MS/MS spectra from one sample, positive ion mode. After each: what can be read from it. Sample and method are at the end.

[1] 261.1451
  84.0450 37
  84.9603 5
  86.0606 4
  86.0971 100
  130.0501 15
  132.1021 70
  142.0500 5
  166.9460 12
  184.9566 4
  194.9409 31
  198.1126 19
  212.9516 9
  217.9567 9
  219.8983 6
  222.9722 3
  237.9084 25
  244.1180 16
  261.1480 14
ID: Level 3: C11H20N2O5 | [M+H]+ | gamma-Glutamylleucine or isomer | CC(C)CC(N=C(O)CCC(N)C(=O)O)C(=O)O. RT 142 s.
Peak formulas, by exact mass: m/z 84.0450 C4H6NO+ | m/z 86.0606 C4H8NO+ | m/z 86.0971 C5H12N+ | m/z 130.0501 C5H8NO3+ | m/z 132.1021 C6H14NO2+ | m/z 142.0500 C6H8NO3+ | m/z 198.1126 C10H16NO3+ (CH5NO2 lost) | m/z 244.1180 C11H18NO5+ (NH3 lost) | m/z 261.1480 precursor

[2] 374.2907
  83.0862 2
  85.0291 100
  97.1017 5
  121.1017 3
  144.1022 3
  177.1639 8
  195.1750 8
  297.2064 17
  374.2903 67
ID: Level 3: CAR 13:0;O | C20H39NO5 | [M+H]+. The places of the oxygens and of any double bond are not determined. RT 224 s.
Peak formulas, by exact mass: m/z 85.0291 C4H5O2+ | m/z 97.1017 C7H13+ | m/z 177.1639 C13H21+ | m/z 195.1750 C13H23O+ | m/z 297.2064 C17H29O4+ (C3H11NO lost) | m/z 374.2903 precursor

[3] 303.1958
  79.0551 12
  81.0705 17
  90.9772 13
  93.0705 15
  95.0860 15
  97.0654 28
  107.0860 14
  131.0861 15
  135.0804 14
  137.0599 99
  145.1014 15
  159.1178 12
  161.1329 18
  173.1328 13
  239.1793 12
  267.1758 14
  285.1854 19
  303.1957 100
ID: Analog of nandrolone (CC12CCC3C4=C(CCC3C1CCC2O)CC(=O)CC4); mass difference +27.9949, +CO. Likely C19H26O3, observed as [M+H]+. The scaffold is a hypothesis. RT 311 s.
Peak formulas, by exact mass: m/z 79.0551 C6H7+ | m/z 81.0705 C6H9+ | m/z 93.0705 C7H9+ | m/z 95.0860 C7H11+ | m/z 107.0860 C8H11+ | m/z 131.0861 C10H11+ | m/z 135.0804 C9H11O+ | m/z 137.0599 C8H9O2+ | m/z 145.1014 C11H13+ | m/z 159.1178 C12H15+ | m/z 161.1329 C12H17+ | m/z 239.1793 C18H23+ (CH2O2 + H2O lost) | m/z 267.1758 C19H23O+ (2 H2O lost) | m/z 285.1854 C19H25O2+ (H2O lost) | m/z 303.1957 precursor

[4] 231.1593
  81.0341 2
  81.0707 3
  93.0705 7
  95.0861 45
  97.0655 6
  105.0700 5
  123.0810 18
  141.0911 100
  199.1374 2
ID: Likely formula C12H22O4 ([M+H]+, ion C12H23O4+). Confidence 0.98. RT 210 s.
Peak formulas, by exact mass: m/z 93.0705 C7H9+ | m/z 95.0861 C7H11+ | m/z 97.0655 C6H9O+ | m/z 105.0700 C8H9+ | m/z 123.0810 C8H11O+ | m/z 141.0911 C8H13O2+ (C4H10O2 lost)

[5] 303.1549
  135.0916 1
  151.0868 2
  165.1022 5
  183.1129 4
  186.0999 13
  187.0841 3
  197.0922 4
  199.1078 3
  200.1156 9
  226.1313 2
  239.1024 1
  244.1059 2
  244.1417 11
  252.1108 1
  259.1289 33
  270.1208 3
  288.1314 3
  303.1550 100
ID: Likely formula C13H22N2O6 ([M+H]+, ion C13H23N2O6+). Likely class: Carboxylic acids and derivatives. Confidence 1.00. RT 48 s.
Peak formulas, by exact mass: m/z 151.0868 C8H11N2O+ | m/z 165.1022 C9H13N2O+ | m/z 183.1129 C9H15N2O2+ | m/z 197.0922 C9H13N2O3+ | m/z 199.1078 C9H15N2O3+ | m/z 259.1289 C11H19N2O5+ (C2H4O lost) | m/z 303.1550 precursor
Possible structures for C13H22N2O6 [M+H]+ (probability): CN=C1CC(O)(CO)CC(NC(C(=O)O)C(C)O)=C1OC, p=0.39 | COC1=C(NCC(C)O)CC(O)(CO)CC1=NCC(=O)O, p=0.14 | Palythinol, COC1=C(NC(C)CO)CC(O)(CO)CC1=NCC(=O)O, p=0.10 | other, p=0.37

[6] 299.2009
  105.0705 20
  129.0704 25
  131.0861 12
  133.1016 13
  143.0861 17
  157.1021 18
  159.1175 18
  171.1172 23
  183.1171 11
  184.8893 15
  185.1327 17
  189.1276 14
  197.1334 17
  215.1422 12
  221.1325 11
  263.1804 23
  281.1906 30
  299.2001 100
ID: The ion is C20H27O2+. Confidence 1.00. RT 268 s.
Peak formulas, by exact mass: m/z 105.0705 C8H9+ | m/z 129.0704 C10H9+ | m/z 131.0861 C10H11+ | m/z 133.1016 C10H13+ | m/z 143.0861 C11H11+ | m/z 157.1021 C12H13+ | m/z 159.1175 C12H15+ | m/z 171.1172 C13H15+ | m/z 183.1171 C14H15+ | m/z 185.1327 C14H17+ | m/z 189.1276 C13H17O+ | m/z 197.1334 C15H17+ | m/z 221.1325 C17H17+ (C3H10O2 lost) | m/z 263.1804 C20H23+ (2 H2O lost) | m/z 281.1906 C20H25O+ (H2O lost) | m/z 299.2001 precursor

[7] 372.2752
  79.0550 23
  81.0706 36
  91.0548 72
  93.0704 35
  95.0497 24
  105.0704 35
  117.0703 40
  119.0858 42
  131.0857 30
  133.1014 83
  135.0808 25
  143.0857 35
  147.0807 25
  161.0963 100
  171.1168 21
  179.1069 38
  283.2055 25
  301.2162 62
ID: Likely formula C20H34O5 ([M+NH4]+, ion C20H38NO5+). Confidence 0.95. RT 280 s.
Peak formulas, by exact mass: m/z 79.0550 C6H7+ | m/z 81.0706 C6H9+ | m/z 91.0548 C7H7+ | m/z 93.0704 C7H9+ | m/z 95.0497 C6H7O+ | m/z 105.0704 C8H9+ | m/z 117.0703 C9H9+ | m/z 119.0858 C9H11+ | m/z 131.0857 C10H11+ | m/z 133.1014 C10H13+ | m/z 135.0808 C9H11O+ | m/z 143.0857 C11H11+ | m/z 147.0807 C10H11O+ | m/z 161.0963 C11H13O+ | m/z 171.1168 C13H15+ | m/z 179.1069 C11H15O2+ | m/z 283.2055 C20H27O+ (H11NO4 lost) | m/z 301.2162 C20H29O2+ (H9NO3 lost)

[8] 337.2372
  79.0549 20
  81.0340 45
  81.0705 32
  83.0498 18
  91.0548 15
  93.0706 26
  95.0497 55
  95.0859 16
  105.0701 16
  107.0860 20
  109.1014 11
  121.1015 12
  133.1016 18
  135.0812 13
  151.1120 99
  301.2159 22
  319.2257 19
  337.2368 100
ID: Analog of FA 18:3;O; mass difference +42.0106, +C2H2O. Ion C20H33O4+, neutral C20H32O4. Treat the relationship as a lead only. RT 304 s.
Peak formulas, by exact mass: m/z 79.0549 C6H7+ | m/z 81.0340 C5H5O+ | m/z 81.0705 C6H9+ | m/z 83.0498 C5H7O+ | m/z 91.0548 C7H7+ | m/z 93.0706 C7H9+ | m/z 95.0497 C6H7O+ | m/z 95.0859 C7H11+ | m/z 105.0701 C8H9+ | m/z 107.0860 C8H11+ | m/z 109.1014 C8H13+ | m/z 121.1015 C9H13+ | m/z 133.1016 C10H13+ | m/z 135.0812 C9H11O+ | m/z 151.1120 C10H15O+ | m/z 337.2368 precursor

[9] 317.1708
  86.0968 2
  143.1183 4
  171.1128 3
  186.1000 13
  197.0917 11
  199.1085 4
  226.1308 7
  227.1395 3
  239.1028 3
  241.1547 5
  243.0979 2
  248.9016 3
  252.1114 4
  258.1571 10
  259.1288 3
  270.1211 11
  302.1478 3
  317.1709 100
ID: Likely formula C14H24N2O6 ([M+H]+, ion C14H25N2O6+). Likely class: Carboxylic acids and derivatives. Confidence 0.98. RT 64 s.
Peak formulas, by exact mass: m/z 86.0968 C5H12N+ | m/z 143.1183 C7H15N2O+ | m/z 171.1128 C8H15N2O2+ | m/z 197.0917 C9H13N2O3+ | m/z 199.1085 C9H15N2O3+ | m/z 227.1395 C11H19N2O3+ (C3H6O3 lost) | m/z 239.1028 C11H15N2O4+ (C3H10O2 lost) | m/z 241.1547 C12H21N2O3+ (C2H4O3 lost) | m/z 243.0979 C10H15N2O5+ (C4H10O lost) | m/z 252.1114 C12H16N2O4+• | m/z 259.1288 C11H19N2O5+ (C3H6O lost) | m/z 270.1211 C12H18N2O5+• | m/z 302.1478 C13H22N2O6+• | m/z 317.1709 precursor

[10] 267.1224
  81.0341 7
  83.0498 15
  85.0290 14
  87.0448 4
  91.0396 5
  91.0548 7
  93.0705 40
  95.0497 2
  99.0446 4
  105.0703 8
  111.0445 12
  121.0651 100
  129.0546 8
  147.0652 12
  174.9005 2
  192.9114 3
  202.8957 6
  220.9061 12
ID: The ion is C14H19O5+. Confidence 0.99. RT 295 s.
Peak formulas, by exact mass: m/z 81.0341 C5H5O+ | m/z 83.0498 C5H7O+ | m/z 85.0290 C4H5O2+ | m/z 91.0396 C3H7O3+ | m/z 91.0548 C7H7+ | m/z 93.0705 C7H9+ | m/z 99.0446 C5H7O2+ | m/z 105.0703 C8H9+ | m/z 111.0445 C6H7O2+ | m/z 121.0651 C8H9O+ | m/z 129.0546 C6H9O3+ | m/z 147.0652 C6H11O4+

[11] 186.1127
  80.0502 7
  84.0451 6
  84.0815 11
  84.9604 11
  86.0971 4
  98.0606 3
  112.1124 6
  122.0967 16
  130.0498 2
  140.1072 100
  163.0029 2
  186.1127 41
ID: Likely formula C9H15NO3 ([M+H]+, ion C9H16NO3+). Likely class: Carboxylic acids and derivatives. Confidence 0.91. RT 198 s.
Peak formulas, by exact mass: m/z 80.0502 C5H6N+ | m/z 84.0451 C4H6NO+ | m/z 84.0815 C5H10N+ | m/z 86.0971 C5H12N+ | m/z 112.1124 C7H14N+ (C2H2O3 lost) | m/z 122.0967 C8H12N+ (CH2O2 + H2O lost) | m/z 140.1072 C8H14NO+ (CH2O2 lost) | m/z 186.1127 precursor

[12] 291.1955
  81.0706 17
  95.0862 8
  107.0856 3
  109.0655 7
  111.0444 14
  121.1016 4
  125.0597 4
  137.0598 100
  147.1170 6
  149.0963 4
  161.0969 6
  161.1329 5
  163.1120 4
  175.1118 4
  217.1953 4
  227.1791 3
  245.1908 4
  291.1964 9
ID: The ion is C18H27O3+. Confidence 0.99. RT 307 s.
Peak formulas, by exact mass: m/z 81.0706 C6H9+ | m/z 95.0862 C7H11+ | m/z 109.0655 C7H9O+ | m/z 111.0444 C6H7O2+ | m/z 125.0597 C7H9O2+ | m/z 137.0598 C8H9O2+ | m/z 147.1170 C11H15+ | m/z 161.0969 C11H13O+ | m/z 161.1329 C12H17+ | m/z 163.1120 C11H15O+ | m/z 217.1953 C16H25+ (C2H2O3 lost) | m/z 245.1908 C17H25O+ (CH2O2 lost) | m/z 291.1964 precursor

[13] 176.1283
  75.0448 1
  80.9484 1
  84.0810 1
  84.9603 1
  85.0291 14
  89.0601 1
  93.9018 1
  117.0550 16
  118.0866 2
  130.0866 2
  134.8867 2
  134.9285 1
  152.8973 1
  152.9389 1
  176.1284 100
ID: The ion is C8H18NO3+. Confidence 1.00. RT 39 s.
Peak formulas, by exact mass: m/z 85.0291 C4H5O2+ (C4H13NO lost) | m/z 117.0550 C5H9O3+ (C3H9N lost) | m/z 118.0866 C5H12NO2+ (C3H6O lost) | m/z 130.0866 C6H12NO2+ (C2H6O lost) | m/z 176.1284 precursor
Possible structures for C8H18NO3 [M]+ (probability): [(2R)-2-hydroxy-4-methoxy-4-oxobutyl]-trimethylazanium, COC(=O)CC(O)C[N+](C)(C)C, p=0.10 | (3-carboxy-2-methoxypropyl)-trimethylazanium, COC(CC(=O)O)C[N+](C)(C)C, p=0.03 | other, p=0.87

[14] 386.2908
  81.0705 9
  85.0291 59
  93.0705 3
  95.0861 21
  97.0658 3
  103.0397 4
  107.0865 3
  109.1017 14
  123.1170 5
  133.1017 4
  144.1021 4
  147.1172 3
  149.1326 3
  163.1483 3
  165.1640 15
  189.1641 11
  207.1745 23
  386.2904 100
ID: CAR 14:1;O, C21H39NO5, [M+H]+; acylcarnitine by its class-specific fragments. Only the carbons, unsaturation and extra oxygens of the chain are known. RT 225 s.
Peak formulas, by exact mass: m/z 81.0705 C6H9+ | m/z 85.0291 C4H5O2+ | m/z 93.0705 C7H9+ | m/z 95.0861 C7H11+ | m/z 97.0658 C6H9O+ | m/z 103.0397 C4H7O3+ | m/z 107.0865 C8H11+ | m/z 109.1017 C8H13+ | m/z 123.1170 C9H15+ | m/z 133.1017 C10H13+ | m/z 144.1021 C7H14NO2+ | m/z 147.1172 C11H15+ | m/z 149.1326 C11H17+ | m/z 163.1483 C12H19+ | m/z 165.1640 C12H21+ | m/z 189.1641 C14H21+ | m/z 207.1745 C14H23O+ | m/z 386.2904 precursor

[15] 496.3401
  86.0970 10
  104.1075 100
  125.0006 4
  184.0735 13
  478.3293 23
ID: The ion is C24H51NO7P+. Confidence 1.00. RT 286 s.
Peak formulas, by exact mass: m/z 86.0970 C5H12N+ | m/z 104.1075 C5H14NO+ | m/z 125.0006 C2H6O4P+ | m/z 184.0735 C5H15NO4P+ | m/z 478.3293 C24H49NO6P+ (H2O lost)

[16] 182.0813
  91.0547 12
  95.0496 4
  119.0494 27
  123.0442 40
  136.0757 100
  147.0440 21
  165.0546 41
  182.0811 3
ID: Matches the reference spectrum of Tyrosine. Formula C9H11NO3, ion [M+H]+, structure NC(Cc1ccc(O)cc1)C(=O)O. RT 48 s.
Peak formulas, by exact mass: m/z 91.0547 C7H7+ (C2H5NO3 lost) | m/z 95.0496 C6H7O+ (C3H5NO2 lost) | m/z 119.0494 C8H7O+ (CH5NO2 lost) | m/z 123.0442 C7H7O2+ (C2H5NO lost) | m/z 136.0757 C8H10NO+ (CH2O2 lost) | m/z 147.0440 C9H7O2+ (H2O + NH3 lost) | m/z 165.0546 C9H9O3+ (NH3 lost) | m/z 182.0811 precursor

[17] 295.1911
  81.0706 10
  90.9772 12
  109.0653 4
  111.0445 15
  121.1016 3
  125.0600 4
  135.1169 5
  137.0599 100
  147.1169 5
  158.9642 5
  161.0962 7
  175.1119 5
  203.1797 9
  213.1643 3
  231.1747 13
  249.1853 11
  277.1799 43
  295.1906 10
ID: Likely formula C17H26O4 ([M+H]+, ion C17H27O4+). Confidence 0.85. RT 293 s.
Peak formulas, by exact mass: m/z 81.0706 C6H9+ | m/z 109.0653 C7H9O+ | m/z 111.0445 C6H7O2+ | m/z 135.1169 C10H15+ | m/z 137.0599 C8H9O2+ | m/z 147.1169 C11H15+ | m/z 161.0962 C11H13O+ | m/z 175.1119 C12H15O+ | m/z 203.1797 C15H23+ (C2H4O4 lost) | m/z 231.1747 C16H23O+ (CH2O2 + H2O lost) | m/z 249.1853 C16H25O2+ (CH2O2 lost) | m/z 277.1799 C17H25O3+ (H2O lost) | m/z 295.1906 precursor

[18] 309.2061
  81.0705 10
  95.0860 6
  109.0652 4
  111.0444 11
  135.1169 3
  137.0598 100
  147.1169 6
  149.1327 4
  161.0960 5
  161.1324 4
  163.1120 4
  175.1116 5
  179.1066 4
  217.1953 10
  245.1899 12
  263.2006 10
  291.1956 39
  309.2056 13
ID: The ion is C18H29O4+. Confidence 0.99. RT 308 s.
Peak formulas, by exact mass: m/z 81.0705 C6H9+ | m/z 95.0860 C7H11+ | m/z 109.0652 C7H9O+ | m/z 111.0444 C6H7O2+ | m/z 137.0598 C8H9O2+ | m/z 147.1169 C11H15+ | m/z 149.1327 C11H17+ | m/z 161.0960 C11H13O+ | m/z 163.1120 C11H15O+ | m/z 175.1116 C12H15O+ | m/z 217.1953 C16H25+ (C2H4O4 lost) | m/z 245.1899 C17H25O+ (CH2O2 + H2O lost) | m/z 263.2006 C17H27O2+ (CH2O2 lost) | m/z 291.1956 C18H27O3+ (H2O lost) | m/z 309.2056 precursor

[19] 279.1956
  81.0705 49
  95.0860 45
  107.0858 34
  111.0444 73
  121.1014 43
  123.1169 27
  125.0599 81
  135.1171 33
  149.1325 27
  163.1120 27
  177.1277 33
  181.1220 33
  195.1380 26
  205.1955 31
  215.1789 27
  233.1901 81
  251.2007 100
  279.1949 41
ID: The ion is C17H27O3+. Confidence 0.96. RT 322 s.
Peak formulas, by exact mass: m/z 81.0705 C6H9+ | m/z 95.0860 C7H11+ | m/z 107.0858 C8H11+ | m/z 111.0444 C6H7O2+ | m/z 121.1014 C9H13+ | m/z 123.1169 C9H15+ | m/z 125.0599 C7H9O2+ | m/z 135.1171 C10H15+ | m/z 149.1325 C11H17+ | m/z 163.1120 C11H15O+ | m/z 177.1277 C12H17O+ | m/z 181.1220 C11H17O2+ (C6H10O lost) | m/z 195.1380 C12H19O2+ (C5H8O lost) | m/z 205.1955 C15H25+ (C2H2O3 lost) | m/z 233.1901 C16H25O+ (CH2O2 lost) | m/z 251.2007 C16H27O2+ (CO lost) | m/z 279.1949 precursor

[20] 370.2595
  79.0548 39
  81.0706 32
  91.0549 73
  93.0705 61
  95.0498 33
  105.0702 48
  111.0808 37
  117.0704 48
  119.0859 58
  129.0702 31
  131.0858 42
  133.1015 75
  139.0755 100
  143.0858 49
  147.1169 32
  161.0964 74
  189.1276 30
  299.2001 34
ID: The ion is C20H36NO5+. Confidence 1.00. RT 268 s.
Peak formulas, by exact mass: m/z 79.0548 C6H7+ | m/z 81.0706 C6H9+ | m/z 91.0549 C7H7+ | m/z 93.0705 C7H9+ | m/z 95.0498 C6H7O+ | m/z 105.0702 C8H9+ | m/z 111.0808 C7H11O+ | m/z 117.0704 C9H9+ | m/z 119.0859 C9H11+ | m/z 129.0702 C10H9+ | m/z 131.0858 C10H11+ | m/z 133.1015 C10H13+ | m/z 139.0755 C8H11O2+ | m/z 143.0858 C11H11+ | m/z 147.1169 C11H15+ | m/z 161.0964 C11H13O+ | m/z 189.1276 C13H17O+

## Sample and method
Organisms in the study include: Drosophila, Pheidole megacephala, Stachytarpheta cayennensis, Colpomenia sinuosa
Mass spectrometer: Q Exactive
Sample metadata: extract: methanol-water (4:1); material: insect; latitude and longitude as deposited: 21.64 N, 158.07 W; method: C18 reverse phase, positive mode, Q Exactive
Study: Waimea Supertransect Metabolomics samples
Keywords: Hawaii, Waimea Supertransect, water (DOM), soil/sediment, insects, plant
